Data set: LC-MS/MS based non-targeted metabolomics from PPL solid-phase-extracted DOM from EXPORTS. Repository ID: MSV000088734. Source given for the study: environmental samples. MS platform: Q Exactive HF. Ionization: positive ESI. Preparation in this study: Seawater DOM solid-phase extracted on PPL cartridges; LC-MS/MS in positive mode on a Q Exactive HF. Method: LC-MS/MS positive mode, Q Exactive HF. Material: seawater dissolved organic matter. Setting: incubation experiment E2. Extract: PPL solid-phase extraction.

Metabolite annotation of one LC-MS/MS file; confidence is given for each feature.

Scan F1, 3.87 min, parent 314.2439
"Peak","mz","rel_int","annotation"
"1","57.071","93","C4H9+"
"2","74.097","81","C4H12N+"
"3","100.076","48","C5H10NO+"
"4","114.092","110","C6H12NO+"
"5","128.071","33",""
"6","170.154","999","C10H20NO+"
"7","187.180","46",""
"8","297.219","55","C16H29N2O3+"
"9","314.245","22","C16H32N3O3+ (precursor)"
Result: Composition C16H32N3O3+; not identified further. (p = 0.93)

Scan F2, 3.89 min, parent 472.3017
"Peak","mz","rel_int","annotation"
"1","69.071","33",""
"2","74.097","128","C4H12N+"
"3","96.081","137","C6H10N+"
"4","100.076","406","C5H10NO+"
"5","101.060","68","C5H9O2+"
"6","113.107","23",""
"7","114.092","999","C6H12NO+"
"8","115.076","23",""
"9","118.087","73","C5H12NO2+"
"10","209.165","82","C12H21N2O+"
"11","210.149","44","C12H20NO2+"
"12","213.160","65","C11H21N2O2+"
"13","214.144","580","C11H20NO3+"
"14","223.144","26",""
"15","224.129","23",""
"16","227.174","35",""
"17","228.160","322","C12H22NO3+"
"18","231.170","117","C11H23N2O3+"
"19","242.140","22",""
"20","309.218","54","C17H29N2O3+"
"21","326.244","35",""
"22","327.228","563",""
"23","344.254","48",""
"24","355.223","58","C18H31N2O5+"
"25","454.292","71","C23H40N3O6+"
"26","472.304","56","C23H42N3O7+ (precursor)"
Result: Ion C23H42N3O7+, likely [M+H]+ of C23H41N3O7; structure open. (p = 0.90)

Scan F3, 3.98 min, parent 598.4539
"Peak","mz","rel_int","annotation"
"1","69.071","68","C5H9+"
"2","96.081","203","C6H10N+"
"3","97.065","25",""
"4","113.108","83","C6H13N2+"
"5","114.092","653","C6H12NO+"
"6","129.091","58","C7H13O2+"
"7","146.118","92","C7H16NO2+"
"8","209.165","249","C12H21N2O+"
"9","226.191","47","C12H24N3O+"
"10","227.175","184","C12H23N2O2+"
"11","228.159","60","C12H22NO3+"
"12","241.192","35","C13H25N2O2+"
"13","242.175","275","C13H24NO3+"
"14","259.202","138","C13H27N2O3+"
"15","322.249","133",""
"16","340.259","73",""
"17","354.274","44",""
"18","355.259","93","C17H33N5O3+•"
"19","372.286","145",""
"20","435.330","25",""
"21","453.343","50",""
"22","467.359","42",""
"23","468.343","39",""
"24","485.370","201","C25H49N4O5+"
"25","566.426","21",""
"26","580.442","90",""
"27","581.428","32","C31H57N4O6+"
"28","598.454","999","C31H60N5O6+ (precursor)"
Result: Ion C31H60N5O6+, likely [M+H]+ of C31H59N5O6; structure open. (p = 0.99).
Structure candidates for C31H59N5O6 [M+H]+, most likely first: 18% COC(=O)CCCCCNC(=O)CCCCCNC(=O)CCCCCNC(=O)CCCCCNC(=O)CCCCCN (in silico) | 82% other

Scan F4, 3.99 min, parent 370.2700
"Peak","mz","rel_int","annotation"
"1","67.055","236","C5H7+"
"2","69.071","43","C5H9+"
"3","74.097","20",""
"4","95.050","374","C6H7O+"
"5","96.081","508","C6H10N+"
"6","113.108","33",""
"7","114.092","914","C6H12NO+"
"8","127.076","81","C7H11O2+"
"9","131.118","162","C6H15N2O+"
"10","149.060","57","C9H9O2+"
"11","180.138","30",""
"12","190.123","47","C12H16NO+"
"13","191.107","64","C12H15O2+"
"14","207.149","138","C12H19N2O+"
"15","208.133","999","C12H18NO2+"
"16","227.175","106","C12H23N2O2+"
"17","244.202","30",""
"18","320.233","41","C18H30N3O2+"
"19","321.217","72",""
"20","338.244","296",""
Result: Ion C19H36N3O4+, likely [M+H]+ of C19H35N3O4; structure open. (p = 0.93)

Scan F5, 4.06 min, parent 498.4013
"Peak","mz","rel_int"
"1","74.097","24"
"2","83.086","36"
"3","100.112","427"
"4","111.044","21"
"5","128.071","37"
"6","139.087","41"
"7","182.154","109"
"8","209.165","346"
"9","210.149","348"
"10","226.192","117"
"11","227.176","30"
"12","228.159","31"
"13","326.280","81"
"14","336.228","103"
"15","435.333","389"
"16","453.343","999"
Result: No annotation.

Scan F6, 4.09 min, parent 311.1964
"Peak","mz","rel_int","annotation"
"1","69.071","46","C5H9+"
"2","70.066","64","C4H8N+"
"3","79.055","46","C6H7+"
"4","84.045","220","C4H6NO+"
"5","96.045","229","C5H6NO+"
"6","96.081","31",""
"7","97.065","33",""
"8","114.092","438","C6H12NO+"
"9","124.112","28",""
"10","132.102","109","C6H14NO2+"
"11","134.096","44","C9H12N+"
"12","151.123","35",""
"13","152.107","785","C9H14NO+"
"14","162.091","273","C10H12NO+"
"15","166.123","29",""
"16","179.118","163","C10H15N2O+"
"17","180.102","999","C10H14NO2+"
"18","311.198","53","C16H27N2O4+ (precursor)"
Result: Composition C16H27N2O4+; not identified further. (p = 0.91)

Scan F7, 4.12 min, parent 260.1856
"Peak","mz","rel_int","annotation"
"1","69.071","246","C5H9+"
"2","73.065","20",""
"3","79.055","23",""
"4","96.081","21",""
"5","97.065","66","C6H9O+"
"6","114.092","999","C6H12NO+"
"7","115.076","23",""
"8","129.091","121","C7H13O2+"
"9","146.118","375","C7H16NO2+"
"10","228.160","111","C12H22NO3+"
"11","242.175","71","C13H24NO3+"
"12","260.184","41","C13H26NO4+ (precursor)"
Result: Composition C13H26NO4+; not identified further. (p = 1.00)

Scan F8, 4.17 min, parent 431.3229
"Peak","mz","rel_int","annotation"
"1","69.071","64","C5H9+"
"2","74.097","217","C4H12N+"
"3","101.001","38",""
"4","107.086","50","C8H11+"
"5","111.045","53","C6H7O2+"
"6","114.092","517","C6H12NO+"
"7","121.065","50","C8H9O+"
"8","128.071","92","C6H10NO2+"
"9","129.091","79","C7H13O2+"
"10","135.080","44","C9H11O+"
"11","146.118","106","C7H16NO2+"
"12","147.081","66","C10H11O+"
"13","149.060","53","C9H9O2+"
"14","177.093","50",""
"15","181.100","53",""
"16","197.096","49","C14H13O+"
"17","201.090","49",""
"18","220.996","40",""
"19","242.175","999","C13H24NO3+"
"20","243.101","77",""
"21","259.202","108","C13H27N2O3+"
"22","265.121","52",""
"23","279.138","45",""
"24","295.131","49",""
"25","311.127","46",""
"26","325.106","39",""
"27","369.238","151",""
"28","386.265","90",""
Result: Composition C21H43N4O5+; not identified further. This ion alone may not settle the call. (p = 0.92)

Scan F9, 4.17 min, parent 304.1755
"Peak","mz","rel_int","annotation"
"1","57.070","30",""
"2","69.070","114","C5H9+"
"3","71.050","100","C4H7O+"
"4","74.097","77","C4H12N+"
"5","84.081","28",""
"6","91.055","33",""
"7","96.081","96","C6H10N+"
"8","97.065","53","C6H9O+"
"9","99.044","139","C5H7O2+"
"10","111.045","31",""
"11","113.060","103","C6H9O2+"
"12","114.092","999","C6H12NO+"
"13","127.039","43","C6H7O3+"
"14","129.091","128","C7H13O2+"
"15","141.054","34",""
"16","146.096","66","C10H12N+"
"17","146.118","296","C7H16NO2+"
"18","159.065","58","C7H11O4+"
"19","172.120","34",""
"20","204.103","29",""
"21","204.175","149",""
"22","222.111","33",""
"23","244.101","41",""
"24","258.118","42",""
"25","272.166","132",""
"26","276.126","29",""
"27","286.107","54",""
"28","286.167","191","C14H24NO5+"
Result: Ion C14H26NO6+, likely [M+H]+ of C14H25NO6; structure open. (p = 0.97)

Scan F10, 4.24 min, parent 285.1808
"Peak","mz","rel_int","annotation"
"1","67.055","857","C5H7+"
"2","69.071","62","C5H9+"
"3","95.050","233","C6H7O+"
"4","96.081","94","C6H10N+"
"5","105.070","22",""
"6","112.076","38",""
"7","114.092","999","C6H12NO+"
"8","127.076","350","C7H11O2+"
"9","143.086","28",""
"10","146.118","39",""
"11","151.075","26",""
"12","155.086","28",""
"13","159.113","115","C7H15N2O2+"
"14","169.101","37",""
"15","183.117","46",""
"16","197.097","26",""
"17","197.133","33",""
"18","208.133","98","C12H18NO2+"
"19","211.112","36",""
"20","225.092","25",""
"21","225.128","31",""
"22","239.106","33",""
"23","239.144","36",""
"24","239.175","23",""
"25","240.159","25",""
"26","243.138","29",""
"27","253.155","36",""
"28","285.182","32","C14H25N2O4+ (precursor)"
Result: Ion C14H25N2O4+, likely [M+H]+ of C14H24N2O4; structure open. (p = 0.74)

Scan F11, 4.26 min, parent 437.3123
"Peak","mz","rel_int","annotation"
"1","69.071","32",""
"2","79.055","21",""
"3","96.081","47","C6H10N+"
"4","97.065","23",""
"5","98.060","87","C5H8NO+"
"6","110.060","78","C6H8NO+"
"7","113.108","34",""
"8","114.092","797","C6H12NO+"
"9","131.118","133","C6H15N2O+"
"10","151.123","32",""
"11","152.107","780","C9H14NO+"
"12","166.123","49","C10H16NO+"
"13","176.107","244","C11H14NO+"
"14","193.134","112","C11H17N2O+"
"15","194.118","999","C11H16NO2+"
"16","226.191","89","C12H24N3O+"
"17","227.175","298","C12H23N2O2+"
"18","228.160","127","C12H22NO3+"
"19","244.202","153","C12H26N3O2+"
"20","306.218","62","C17H28N3O2+"
"21","307.201","36",""
"22","419.301","26",""
"23","420.285","40",""
"24","437.312","180","C23H41N4O4+ (precursor)"
Result: Ion C23H41N4O4+, likely [M+H]+ of C23H40N4O4; structure open. (p = 0.75)

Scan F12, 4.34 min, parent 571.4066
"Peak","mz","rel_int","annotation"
"1","69.070","43","C5H9+"
"2","74.097","69","C4H12N+"
"3","96.081","172","C6H10N+"
"4","113.107","30",""
"5","114.092","999","C6H12NO+"
"6","115.075","38",""
"7","132.102","51","C6H14NO2+"
"8","209.164","105",""
"9","227.175","146","C12H23N2O2+"
"10","228.160","428","C12H22NO3+"
"11","245.186","107","C12H25N2O3+"
"12","322.249","62",""
"13","327.228","75","C17H31N2O4+"
"14","340.259","86",""
"15","341.243","169",""
"16","358.270","113",""
"17","436.486","21",""
"18","440.311","49",""
"19","453.344","41","C24H45N4O4+"
"20","454.329","38",""
"21","471.354","193","C24H47N4O5+"
"22","553.396","501",""
"23","571.404","37","C29H55N4O7+ (precursor)"
Result: Ion C29H55N4O7+, likely [M+H]+ of C29H54N4O7; structure open. (p = 0.95).
Structure candidates for C29H54N4O7 [M+H]+, most likely first: 43% CC(C)(C)OC(=O)NCCCCCC(=O)NCCCCCC(=O)NCCCCCC(=O)NCCCCCC(=O)O | 57% other

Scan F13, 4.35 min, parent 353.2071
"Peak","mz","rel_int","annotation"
"1","69.070","544","C5H9+"
"2","96.081","58","C6H10N+"
"3","97.065","68","C6H9O+"
"4","112.040","217","C5H6NO2+"
"5","114.092","575","C6H12NO+"
"6","126.055","65","C6H8NO2+"
"7","129.091","152","C7H13O2+"
"8","146.118","125","C7H16NO2+"
"9","180.102","77","C10H14NO2+"
"10","207.113","163","C11H15N2O2+"
"11","208.097","999","C11H14NO3+"
"12","215.106","21",""
"13","221.129","62","C12H17N2O2+"
"14","222.112","265","C12H16NO3+"
"15","228.159","53","C12H22NO3+"
"16","242.175","299","C13H24NO3+"
"17","353.207","251","C18H29N2O5+ (precursor)"
Result: Ion C18H29N2O5+, likely [M+H]+ of C18H28N2O5; structure open. (p = 0.94)

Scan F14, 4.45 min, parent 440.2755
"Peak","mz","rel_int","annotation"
"1","69.070","22",""
"2","74.097","182","C4H12N+"
"3","96.081","26",""
"4","100.040","44","C4H6NO2+"
"5","113.108","38",""
"6","114.092","999","C6H12NO+"
"7","132.102","55","C6H14NO2+"
"8","168.102","28",""
"9","214.108","21",""
"10","227.175","58",""
"11","228.160","145","C12H22NO3+"
"12","245.186","67","C12H25N2O3+"
"13","308.197","23",""
"14","440.277","28","C22H38N3O6+ (precursor)"
Result: Ion C22H38N3O6+, likely [2M+NH4]+ of C11H17NO3; structure open. This ion alone may not settle the call. (p = 0.79)

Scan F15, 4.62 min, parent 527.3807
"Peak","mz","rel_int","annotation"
"1","96.081","67","C6H10N+"
"2","113.108","41","C6H13N2+"
"3","114.092","999","C6H12NO+"
"4","132.102","34",""
"5","169.134","21",""
"6","209.165","79","C12H21N2O+"
"7","227.175","72","C12H23N2O2+"
"8","228.159","357","C12H22NO3+"
"9","245.186","70","C12H25N2O3+"
"10","322.249","35",""
"11","340.260","62","C18H34N3O3+"
"12","341.243","216",""
"13","358.270","64","C18H36N3O4+"
"14","396.287","23",""
"15","453.345","37",""
"16","454.327","78",""
"17","509.372","28",""
"18","527.379","74","C27H51N4O6+ (precursor)"
Result: Ion C27H51N4O6+, likely [M+H]+ of C27H50N4O6; structure open. Likely class: Fatty Acyls. (p = 0.99).
Structure candidates for C27H50N4O6 [M+H]+, most likely first: 22% CCC(=O)NCCCCCC(=O)NCCCCCC(=O)NCCCCCC(=O)NCCCCCC(=O)O (in silico) | 78% other

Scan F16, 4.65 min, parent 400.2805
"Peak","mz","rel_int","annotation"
"1","69.070","53","C5H9+"
"2","74.097","26",""
"3","96.081","47","C6H10N+"
"4","114.092","999","C6H12NO+"
"5","129.091","64","C7H13O2+"
"6","142.086","39",""
"7","146.118","105","C7H16NO2+"
"8","227.175","31",""
"9","241.191","54","C13H25N2O2+"
"10","242.175","177","C13H24NO3+"
"11","255.170","24",""
"12","259.202","107","C13H27N2O3+"
"13","355.258","24",""
"14","372.285","85",""
Result: Ion C20H38N3O5+, likely [M+H]+ of C20H37N3O5; structure open. (p = 0.98).
Structure candidates for C20H37N3O5 [M+H]+, most likely first: 17% COC(=O)CCCCCNC(=O)CCCCCNC(=O)CCCCCNC=O (in silico) | 83% other

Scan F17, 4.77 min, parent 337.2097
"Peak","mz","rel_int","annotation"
"1","96.081","122","C6H10N+"
"2","107.086","115","C8H11+"
"3","109.065","113","C7H9O+"
"4","114.092","254","C6H12NO+"
"5","145.101","127","C11H13+"
"6","157.102","155","C12H13+"
"7","159.117","131","C12H15+"
"8","161.096","118","C11H13O+"
"9","171.117","153","C13H15+"
"10","175.112","144","C12H15O+"
"11","177.091","121","C11H13O2+"
"12","185.133","101","C14H17+"
"13","187.112","134","C13H15O+"
"14","189.092","155",""
"15","199.112","119","C14H15O+"
"16","203.106","152","C13H15O2+"
"17","213.128","106","C15H17O+"
"18","217.123","176","C14H17O2+"
"19","219.007","104",""
"20","231.101","155",""
"21","245.118","156",""
"22","245.153","121",""
"23","255.138","116",""
"24","273.113","135",""
"25","273.149","141",""
"26","291.124","126",""
"27","319.155","151",""
"28","337.210","999","C16H30N2NaO4+ (precursor)"
Result: Ion C16H30N2NaO4+, likely [M+Na]+ of C16H30N2O4; structure open. This ion alone may not settle the call. (p = 0.92)

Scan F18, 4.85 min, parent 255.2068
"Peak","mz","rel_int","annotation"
"1","57.071","63","C4H9+"
"2","58.066","103","C3H8N+"
"3","69.071","24",""
"4","84.045","45","C4H6NO+"
"5","85.065","29",""
"6","96.081","22",""
"7","107.086","22",""
"8","114.092","999","C6H12NO+"
"9","149.096","24",""
"10","153.139","40",""
"11","154.123","474","C9H16NO+"
"12","155.086","20",""
"13","157.101","21",""
"14","171.117","22",""
"15","171.149","255","C9H19N2O+"
"16","181.101","27",""
"17","195.101","26",""
"18","195.118","20",""
"19","209.097","31",""
"20","209.134","56",""
"21","213.127","20",""
"22","227.106","26",""
"23","227.143","24",""
"24","255.207","57","C14H27N2O2+ (precursor)"
Result: Composition C14H27N2O2+; not identified further. (p = 1.00)

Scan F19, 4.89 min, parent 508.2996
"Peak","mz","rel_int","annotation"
"1","74.097","199","C4H12N+"
"2","114.092","23",""
"3","394.268","999",""
"4","508.299","921","C24H43N3NaO7+ (precursor)"
Result: Ion C24H43N3NaO7+, likely [M+Na]+ of C24H43N3O7; structure open. This ion alone may not settle the call. (p = 0.92)

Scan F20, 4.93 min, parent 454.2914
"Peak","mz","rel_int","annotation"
"1","74.097","125","C4H12N+"
"2","96.081","67","C6H10N+"
"3","97.065","22",""
"4","113.108","35",""
"5","114.056","43","C5H8NO2+"
"6","114.092","999","C6H12NO+"
"7","132.102","63","C6H14NO2+"
"8","182.118","22",""
"9","210.113","41","C11H16NO3+"
"10","227.176","84","C12H23N2O2+"
"11","228.159","205","C12H22NO3+"
"12","245.186","111","C12H25N2O3+"
"13","322.212","21",""
"14","454.290","38","C23H40N3O6+ (precursor)"
Result: Ion formula probably C23H40N3O6+. (p = 0.78)
